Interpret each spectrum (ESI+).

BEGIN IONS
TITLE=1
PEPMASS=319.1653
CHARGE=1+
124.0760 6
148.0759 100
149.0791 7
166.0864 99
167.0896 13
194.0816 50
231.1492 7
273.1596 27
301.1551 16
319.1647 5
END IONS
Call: C17H23N2O4+; most likely C17H22N2O4 as [M+H]+. No structure assigned. Retention 193 s.
Annotated peaks: 124.0760 C7H10NO+ | 148.0759 C9H10NO+ | 166.0864 C9H12NO2+ | 194.0816 C10H12NO3+ | 231.1492 C14H19N2O+ | 273.1596 C16H21N2O2+ | 301.1551 C17H21N2O3+ | 319.1647 C17H23N2O4+ (precursor)

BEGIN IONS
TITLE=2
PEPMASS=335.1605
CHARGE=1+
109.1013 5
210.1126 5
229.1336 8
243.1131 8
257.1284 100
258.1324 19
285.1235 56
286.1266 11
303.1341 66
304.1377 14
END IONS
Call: C17H23N2O5+; most likely C17H22N2O5 as [M+H]+. No structure assigned. Retention 195 s.
Annotated peaks: 109.1013 C8H13+ | 210.1126 C11H16NO3+ | 229.1336 C14H17N2O+ | 243.1131 C14H15N2O2+ | 257.1284 C15H17N2O2+ | 285.1235 C16H17N2O3+ | 303.1341 C16H19N2O4+

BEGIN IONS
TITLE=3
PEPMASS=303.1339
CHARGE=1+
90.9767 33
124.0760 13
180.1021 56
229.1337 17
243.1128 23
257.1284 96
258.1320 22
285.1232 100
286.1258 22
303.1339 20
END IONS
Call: C16H19N2O4+; most likely C16H18N2O4 as [M+H]+. No structure assigned. Retention 196 s.
Annotated peaks: 124.0760 C7H10NO+ | 180.1021 C10H14NO2+ | 229.1337 C14H17N2O+ | 243.1128 C14H15N2O2+ | 257.1284 C15H17N2O2+ | 285.1232 C16H17N2O3+ | 303.1339 C16H19N2O4+ (precursor)

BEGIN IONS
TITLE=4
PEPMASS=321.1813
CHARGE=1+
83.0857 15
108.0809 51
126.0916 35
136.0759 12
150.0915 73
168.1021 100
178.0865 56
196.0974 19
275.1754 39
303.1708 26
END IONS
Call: C17H25N2O4+; most likely C17H24N2O4 as [M+H]+. No structure assigned. Retention 199 s.
Annotated peaks: 83.0857 C6H11+ | 108.0809 C7H10N+ | 126.0916 C7H12NO+ | 136.0759 C8H10NO+ | 150.0915 C9H12NO+ | 168.1021 C9H14NO2+ | 178.0865 C10H12NO2+ | 196.0974 C10H14NO3+ | 275.1754 C16H23N2O2+ | 303.1708 C17H23N2O3+

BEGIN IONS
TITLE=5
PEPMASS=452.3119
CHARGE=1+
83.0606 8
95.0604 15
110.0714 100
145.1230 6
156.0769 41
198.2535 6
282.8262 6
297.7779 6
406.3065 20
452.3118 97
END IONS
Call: C24H42N3O5+; most likely C24H41N3O5 as [M+H]+. No structure assigned. Likely class: Carboxylic acids and derivatives. Retention 209 s.
Possible structures for C24H41N3O5 [M+H]+ (probability): 0.12 O=C(O)CCCCCCCCCCCCCCCCC(=O)NC(Cc1cnc[nH]1)C(=O)O (in silico) | 0.04 O=C(CCCCCCCC1OC1CCCCCCCCO)NC(Cc1cnc[nH]1)C(=O)O (in silico) | 0.84 other
Annotated peaks: 83.0606 C4H7N2+ | 95.0604 C5H7N2+ | 110.0714 C5H8N3+ | 145.1230 C8H17O2+ | 156.0769 C6H10N3O2+ | 406.3065 C23H40N3O3+ | 452.3118 C24H42N3O5+ (precursor)

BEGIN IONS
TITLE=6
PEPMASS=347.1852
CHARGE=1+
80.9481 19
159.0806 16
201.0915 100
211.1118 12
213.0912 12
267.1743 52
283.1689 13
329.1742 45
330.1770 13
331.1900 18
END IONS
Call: Composition C20H27O5+; not identified further. Retention 212 s.
Annotated peaks: 159.0806 C11H11O+ | 201.0915 C13H13O2+ | 211.1118 C15H15O+ | 213.0912 C14H13O2+ | 267.1743 C19H23O+ | 283.1689 C19H23O2+ | 329.1742 C20H25O4+

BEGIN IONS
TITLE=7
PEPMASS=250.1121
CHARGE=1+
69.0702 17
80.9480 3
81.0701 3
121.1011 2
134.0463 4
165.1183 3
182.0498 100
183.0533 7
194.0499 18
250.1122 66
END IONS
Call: Composition C11H16N5S+; not identified further. Retention 224 s.
Annotated peaks: 69.0702 C5H9+ | 134.0463 C5H4N5+ | 182.0498 C6H8N5S+ | 194.0499 C7H8N5S+ | 250.1122 C11H16N5S+ (precursor)

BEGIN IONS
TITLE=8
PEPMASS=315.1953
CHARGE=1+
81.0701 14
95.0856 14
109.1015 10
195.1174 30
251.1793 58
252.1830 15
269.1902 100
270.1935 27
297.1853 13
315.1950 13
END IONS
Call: Composition C20H27O3+; not identified further. Likely class: Prenol lipids. Retention 242 s.
Annotated peaks: 81.0701 C6H9+ | 95.0856 C7H11+ | 109.1015 C8H13+ | 195.1174 C15H15+ | 251.1793 C19H23+ | 269.1902 C19H25O+ | 297.1853 C20H25O2+ | 315.1950 C20H27O3+ (precursor)

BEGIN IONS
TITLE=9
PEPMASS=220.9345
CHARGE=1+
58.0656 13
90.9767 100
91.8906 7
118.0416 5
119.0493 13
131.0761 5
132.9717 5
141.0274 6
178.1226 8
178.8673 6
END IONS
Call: Unassigned. Retention 247 s.

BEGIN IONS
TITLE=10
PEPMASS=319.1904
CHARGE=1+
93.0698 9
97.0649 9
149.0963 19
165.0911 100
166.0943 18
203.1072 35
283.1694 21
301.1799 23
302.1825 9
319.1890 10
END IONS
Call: C19H27O4+; most likely C19H26O4 as [M+H]+. No structure assigned. Retention 259 s.
Possible structures for C19H26O4 [M+H]+ (probability): 0.11 Cc1c(C)c2c(c(C)c1O)C=CC(C)(CCCC(C)C(=O)O)O2 (in silico) | 0.89 other
Annotated peaks: 93.0698 C7H9+ | 97.0649 C6H9O+ | 149.0963 C10H13O+ | 165.0911 C10H13O2+ | 203.1072 C13H15O2+ | 283.1694 C19H23O2+ | 301.1799 C19H25O3+ | 319.1890 C19H27O4+ (precursor)

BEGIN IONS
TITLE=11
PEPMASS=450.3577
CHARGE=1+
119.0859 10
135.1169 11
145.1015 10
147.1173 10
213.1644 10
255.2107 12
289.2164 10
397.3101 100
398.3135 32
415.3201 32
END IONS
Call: C27H48NO4+; most likely C27H44O4 as [M+NH4]+. No structure assigned. Likely class: Steroids and steroid derivatives. Retention 263 s.
Annotated peaks: 119.0859 C9H11+ | 135.1169 C10H15+ | 145.1015 C11H13+ | 147.1173 C11H15+ | 213.1644 C16H21+ | 289.2164 C19H29O2+ | 397.3101 C27H41O2+ | 415.3201 C27H43O3+

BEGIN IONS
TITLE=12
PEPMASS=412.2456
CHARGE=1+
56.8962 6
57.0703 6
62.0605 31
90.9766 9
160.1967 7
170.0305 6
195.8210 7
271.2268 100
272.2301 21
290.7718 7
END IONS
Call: [M+H]+ of LPE 13:0, C18H38NO7P (rule-based lipid annotation). Retention 268 s.
Annotated peaks: 57.0703 C4H9+ | 62.0605 C2H8NO+ | 271.2268 C16H31O3+

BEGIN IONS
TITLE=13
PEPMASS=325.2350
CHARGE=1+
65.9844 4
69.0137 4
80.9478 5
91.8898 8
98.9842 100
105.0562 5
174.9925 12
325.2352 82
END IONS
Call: No annotation. Retention 276 s.

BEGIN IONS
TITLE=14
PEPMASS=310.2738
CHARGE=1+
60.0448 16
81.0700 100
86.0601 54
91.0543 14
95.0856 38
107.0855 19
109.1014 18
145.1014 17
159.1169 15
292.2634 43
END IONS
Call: Composition C19H36NO2+; not identified further. Retention 278 s.
Annotated peaks: 60.0448 C2H6NO+ | 81.0700 C6H9+ | 86.0601 C4H8NO+ | 91.0543 C7H7+ | 95.0856 C7H11+ | 107.0855 C8H11+ | 109.1014 C8H13+ | 145.1014 C11H13+ | 159.1169 C12H15+ | 292.2634 C19H34NO+

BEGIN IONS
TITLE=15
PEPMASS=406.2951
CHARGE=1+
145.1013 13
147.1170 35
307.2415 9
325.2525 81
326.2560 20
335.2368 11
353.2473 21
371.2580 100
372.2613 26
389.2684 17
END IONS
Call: Composition C24H40NO4+; not identified further. Likely class: Steroids and steroid derivatives. Retention 285 s.
Annotated peaks: 145.1013 C11H13+ | 147.1170 C11H15+ | 307.2415 C23H31+ | 325.2525 C23H33O+ | 335.2368 C24H31O+ | 353.2473 C24H33O2+ | 371.2580 C24H35O3+ | 389.2684 C24H37O4+

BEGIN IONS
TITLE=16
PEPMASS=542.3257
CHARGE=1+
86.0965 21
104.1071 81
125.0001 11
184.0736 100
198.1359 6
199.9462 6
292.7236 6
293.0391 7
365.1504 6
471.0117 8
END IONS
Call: [M+H]+ of LPC 20:5, C28H48NO7P (rule-based lipid annotation). The chain is known only by its carbons and double bonds. Retention 292 s.
Annotated peaks: 86.0965 C5H12N+ | 104.1071 C5H14NO+ | 125.0001 C2H6O4P+ | 184.0736 C5H15NO4P+

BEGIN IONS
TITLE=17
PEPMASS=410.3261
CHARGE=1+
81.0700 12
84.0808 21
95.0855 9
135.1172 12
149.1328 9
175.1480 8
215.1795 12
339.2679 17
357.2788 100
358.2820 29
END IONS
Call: Composition C24H44NO4+; not identified further. Likely class: Steroids and steroid derivatives. Retention 296 s.
Annotated peaks: 81.0700 C6H9+ | 95.0855 C7H11+ | 135.1172 C10H15+ | 149.1328 C11H17+ | 175.1480 C13H19+ | 215.1795 C16H23+ | 339.2679 C24H35O+ | 357.2788 C24H37O2+

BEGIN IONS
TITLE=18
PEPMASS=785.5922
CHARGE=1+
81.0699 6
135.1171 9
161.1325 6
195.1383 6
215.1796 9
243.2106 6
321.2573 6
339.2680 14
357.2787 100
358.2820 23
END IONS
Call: Composition C48H81O8+; not identified further. Likely class: Steroids and steroid derivatives. Retention 297 s.
Possible structures for C24H40O4 [2M+H]+ (probability): 0.30 Deoxycholic acid, CC(CCC(=O)O)C1CCC2C3CCC4CC(O)CCC4(C)C3CC(O)C12C | 0.13 ChenoDeoxyCholic acid, CC(CCC(=O)O)C1CCC2C3C(O)CC4CC(O)CCC4(C)C3CCC12C | 0.05 Hyodeoxycholic acid, CC(CCC(=O)O)C1CCC2C3CC(O)C4CC(O)CCC4(C)C3CCC12C | 0.04 CC(CCC(=O)O)C1CCC2C3CCC4CC(O)CCC4(C)C3C(O)CC12C | 0.03 1beta,3alpha-Dihydroxy-5beta-cholan-24-oic Acid, CC(CCC(=O)O)C1CCC2C3CCC4CC(O)CC(O)C4(C)C3CCC12C | 0.45 other
Annotated peaks: 81.0699 C6H9+ | 135.1171 C10H15+ | 161.1325 C12H17+ | 195.1383 C12H19O2+ | 215.1796 C16H23+ | 243.2106 C18H27+ | 321.2573 C24H33+ | 339.2680 C24H35O+ | 357.2787 C24H37O2+

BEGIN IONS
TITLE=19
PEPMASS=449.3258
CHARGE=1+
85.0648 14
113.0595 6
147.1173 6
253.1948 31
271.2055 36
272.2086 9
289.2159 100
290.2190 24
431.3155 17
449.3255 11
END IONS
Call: Composition C27H45O5+; not identified further. Likely class: Steroids and steroid derivatives. Retention 297 s.
Annotated peaks: 85.0648 C5H9O+ | 113.0595 C6H9O2+ | 147.1173 C11H15+ | 271.2055 C19H27O+ | 289.2159 C19H29O2+ | 431.3155 C27H43O4+ | 449.3255 C27H45O5+ (precursor)

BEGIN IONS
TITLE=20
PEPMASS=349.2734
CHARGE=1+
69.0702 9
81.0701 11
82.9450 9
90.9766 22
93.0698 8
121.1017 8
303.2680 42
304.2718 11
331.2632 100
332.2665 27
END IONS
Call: Composition C22H37O3+; not identified further. Retention 306 s.
Annotated peaks: 69.0702 C5H9+ | 81.0701 C6H9+ | 93.0698 C7H9+ | 121.1017 C9H13+ | 303.2680 C21H35O+ | 331.2632 C22H35O2+

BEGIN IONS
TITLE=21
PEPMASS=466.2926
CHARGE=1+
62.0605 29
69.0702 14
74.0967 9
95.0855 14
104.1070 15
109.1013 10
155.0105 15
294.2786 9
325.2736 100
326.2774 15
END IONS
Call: [M+H]+ of LPE 17:1, C22H44NO7P (rule-based lipid annotation). Double-bond position and branching are not determined. Retention 306 s.
Annotated peaks: 62.0605 C2H8NO+ | 69.0702 C5H9+ | 74.0967 C4H12N+ | 95.0855 C7H11+ | 109.1013 C8H13+ | 155.0105 C3H8O5P+ | 294.2786 C19H36NO+ | 325.2736 C20H37O3+

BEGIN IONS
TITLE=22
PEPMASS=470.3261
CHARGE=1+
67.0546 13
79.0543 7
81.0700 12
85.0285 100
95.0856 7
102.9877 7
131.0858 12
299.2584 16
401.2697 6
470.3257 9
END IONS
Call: Composition C29H44NO4+; not identified further. Likely class: Fatty Acyls. Retention 309 s.
Annotated peaks: 67.0546 C5H7+ | 79.0543 C6H7+ | 81.0700 C6H9+ | 85.0285 C4H5O2+ | 95.0856 C7H11+ | 131.0858 C10H11+ | 299.2584 C18H35O3+ | 401.2697 C25H37O4+ | 470.3257 C29H44NO4+ (precursor)

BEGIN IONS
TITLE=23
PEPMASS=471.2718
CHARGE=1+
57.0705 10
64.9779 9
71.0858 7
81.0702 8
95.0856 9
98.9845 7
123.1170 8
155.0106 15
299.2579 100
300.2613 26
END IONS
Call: [M+H]+ of LPG 15:0, C21H43O9P. Retention 313 s.
Annotated peaks: 57.0705 C4H9+ | 71.0858 C5H11+ | 81.0702 C6H9+ | 95.0856 C7H11+ | 98.9845 H4O4P+ | 123.1170 C9H15+ | 155.0106 C3H8O5P+ | 299.2579 C18H35O3+

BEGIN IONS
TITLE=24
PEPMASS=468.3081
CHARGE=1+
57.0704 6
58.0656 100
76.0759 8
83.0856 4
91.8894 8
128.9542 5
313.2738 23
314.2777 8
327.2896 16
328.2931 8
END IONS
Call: Composition C22H47NO7P+; not identified further. Retention 317 s.
Annotated peaks: 57.0704 C4H9+ | 58.0656 C3H8N+ | 76.0759 C3H10NO+ | 83.0856 C6H11+ | 313.2738 C19H37O3+ | 327.2896 C20H39O3+

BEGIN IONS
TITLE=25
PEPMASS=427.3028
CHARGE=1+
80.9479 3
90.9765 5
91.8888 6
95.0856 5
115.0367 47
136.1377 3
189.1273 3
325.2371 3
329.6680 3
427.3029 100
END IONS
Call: Not annotated. Retention 322 s.

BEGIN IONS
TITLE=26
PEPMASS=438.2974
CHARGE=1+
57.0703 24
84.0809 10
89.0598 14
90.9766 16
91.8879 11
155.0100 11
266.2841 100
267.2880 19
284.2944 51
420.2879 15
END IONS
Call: Level 3: C21H44NO6P | [M+H]+ | LPE O-16:1 or isomer. The chain is known only by its carbons and double bonds. Belongs to ether lysophosphatidylethanolamine. Retention 323 s.
Annotated peaks: 84.0809 C5H10N+ | 155.0100 C3H8O5P+ | 266.2841 C18H36N+ | 284.2944 C18H38NO+

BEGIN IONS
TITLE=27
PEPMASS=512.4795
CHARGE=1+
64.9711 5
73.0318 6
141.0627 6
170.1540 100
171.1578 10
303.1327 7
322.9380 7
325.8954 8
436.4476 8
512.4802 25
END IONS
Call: Unassigned. Retention 325 s.

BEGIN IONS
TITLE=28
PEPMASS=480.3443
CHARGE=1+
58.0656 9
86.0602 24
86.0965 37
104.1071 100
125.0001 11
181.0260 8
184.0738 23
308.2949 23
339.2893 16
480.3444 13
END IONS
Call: C24H51NO6P+; most likely C24H50NO6P as [M+H]+. No structure assigned. Likely class: Glycerophospholipids. Retention 326 s.
Annotated peaks: 58.0656 C3H8N+ | 86.0602 C4H8NO+ | 86.0965 C5H12N+ | 104.1071 C5H14NO+ | 125.0001 C2H6O4P+ | 181.0260 C5H10O5P+ | 184.0738 C5H15NO4P+ | 308.2949 C20H38NO+ | 339.2893 C21H39O3+ | 480.3444 C24H51NO6P+ (precursor)

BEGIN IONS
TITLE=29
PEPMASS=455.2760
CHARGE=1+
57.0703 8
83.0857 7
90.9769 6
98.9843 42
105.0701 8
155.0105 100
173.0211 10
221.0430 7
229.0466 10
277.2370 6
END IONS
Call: C21H44O8P+; most likely C21H43O8P as [M+H]+. No structure assigned. Retention 327 s.
Annotated peaks: 57.0703 C4H9+ | 83.0857 C6H11+ | 98.9843 H4O4P+ | 105.0701 C8H9+ | 155.0105 C3H8O5P+ | 173.0211 C3H10O6P+ | 221.0430 C4H14O8P+ | 229.0466 C6H14O7P+ | 277.2370 C15H33O4+

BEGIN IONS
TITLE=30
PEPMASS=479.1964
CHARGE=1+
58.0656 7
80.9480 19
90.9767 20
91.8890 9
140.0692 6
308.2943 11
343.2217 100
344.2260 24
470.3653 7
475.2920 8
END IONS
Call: No annotation. Retention 332 s.

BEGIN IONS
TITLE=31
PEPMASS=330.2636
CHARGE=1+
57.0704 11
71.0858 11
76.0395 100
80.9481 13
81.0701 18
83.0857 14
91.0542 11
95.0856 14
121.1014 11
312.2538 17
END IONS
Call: Level 3: C18H35NO4 | [M+H]+ | 3-hydroxyhexadecanoyl glycine or isomer | C(CCCCCC)CCCCCCC(O)CC(=O)NCC(=O)O The spectrum does not place double bonds or branches. Belongs to Organic acids and derivatives / Carboxylic acids and derivatives. Retention 332 s.
Annotated peaks: 57.0704 C4H9+ | 71.0858 C5H11+ | 76.0395 C2H6NO2+ | 81.0701 C6H9+ | 83.0857 C6H11+ | 95.0856 C7H11+ | 121.1014 C9H13+ | 312.2538 C18H34NO3+

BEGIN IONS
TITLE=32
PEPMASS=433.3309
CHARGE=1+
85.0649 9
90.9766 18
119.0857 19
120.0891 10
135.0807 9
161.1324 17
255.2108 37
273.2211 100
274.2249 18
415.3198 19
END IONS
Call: Composition C27H45O4+; not identified further. Retention 345 s.
Annotated peaks: 85.0649 C5H9O+ | 119.0857 C9H11+ | 135.0807 C9H11O+ | 161.1324 C12H17+ | 255.2108 C19H27+ | 273.2211 C19H29O+ | 415.3198 C27H43O3+

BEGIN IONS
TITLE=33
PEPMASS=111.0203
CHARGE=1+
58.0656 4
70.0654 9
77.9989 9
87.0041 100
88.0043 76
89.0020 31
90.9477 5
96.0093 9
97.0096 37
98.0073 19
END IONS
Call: Not annotated. Retention 347 s.

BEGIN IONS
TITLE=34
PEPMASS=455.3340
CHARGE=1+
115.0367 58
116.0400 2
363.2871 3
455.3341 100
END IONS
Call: C24H48NaO6+; most likely C24H48O6 as [M+Na]+. No structure assigned. Likely class: Fatty Acyls. Retention 354 s.
Annotated peaks: 115.0367 C3H8NaO3+ | 363.2871 C21H40NaO3+ | 455.3341 C24H48NaO6+ (precursor)

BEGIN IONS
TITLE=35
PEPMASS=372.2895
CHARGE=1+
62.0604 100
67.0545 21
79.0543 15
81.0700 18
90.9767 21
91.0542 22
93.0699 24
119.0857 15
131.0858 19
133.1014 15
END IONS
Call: Lipid: NAE 22:6 (C24H37NO2, [M+H]+). Retention 354 s.
Annotated peaks: 62.0604 C2H8NO+ | 67.0545 C5H7+ | 79.0543 C6H7+ | 81.0700 C6H9+ | 91.0542 C7H7+ | 93.0699 C7H9+ | 119.0857 C9H11+ | 131.0858 C10H11+ | 133.1014 C10H13+

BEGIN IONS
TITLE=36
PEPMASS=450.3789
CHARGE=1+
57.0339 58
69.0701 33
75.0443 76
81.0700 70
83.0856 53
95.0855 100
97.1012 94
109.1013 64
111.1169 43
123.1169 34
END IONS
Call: C24H52NO6+; most likely C24H48O6 as [M+NH4]+. No structure assigned. Likely class: Fatty Acyls. Retention 355 s.
Annotated peaks: 57.0339 C3H5O+ | 69.0701 C5H9+ | 75.0443 C3H7O2+ | 81.0700 C6H9+ | 83.0856 C6H11+ | 95.0855 C7H11+ | 97.1012 C7H13+ | 109.1013 C8H13+ | 111.1169 C8H15+ | 123.1169 C9H15+

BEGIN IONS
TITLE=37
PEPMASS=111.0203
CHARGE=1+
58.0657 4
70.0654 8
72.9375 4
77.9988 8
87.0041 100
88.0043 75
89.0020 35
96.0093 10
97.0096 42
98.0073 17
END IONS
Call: Unassigned. Retention 358 s.

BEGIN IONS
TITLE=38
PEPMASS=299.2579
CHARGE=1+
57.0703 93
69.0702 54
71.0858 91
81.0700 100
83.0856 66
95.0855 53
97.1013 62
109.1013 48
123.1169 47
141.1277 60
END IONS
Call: Composition C18H35O3+; not identified further. Likely class: Fatty Acyls. Retention 365 s.
Annotated peaks: 57.0703 C4H9+ | 69.0702 C5H9+ | 71.0858 C5H11+ | 81.0700 C6H9+ | 83.0856 C6H11+ | 95.0855 C7H11+ | 97.1013 C7H13+ | 109.1013 C8H13+ | 123.1169 C9H15+ | 141.1277 C9H17O+

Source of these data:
Organism: Mus musculus
Instrument: Q Exactive
Study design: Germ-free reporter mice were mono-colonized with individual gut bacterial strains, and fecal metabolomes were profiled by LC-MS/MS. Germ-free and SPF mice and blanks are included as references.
Material: feces
Project: Mono-Colonized GF Reporter Mice
Accession: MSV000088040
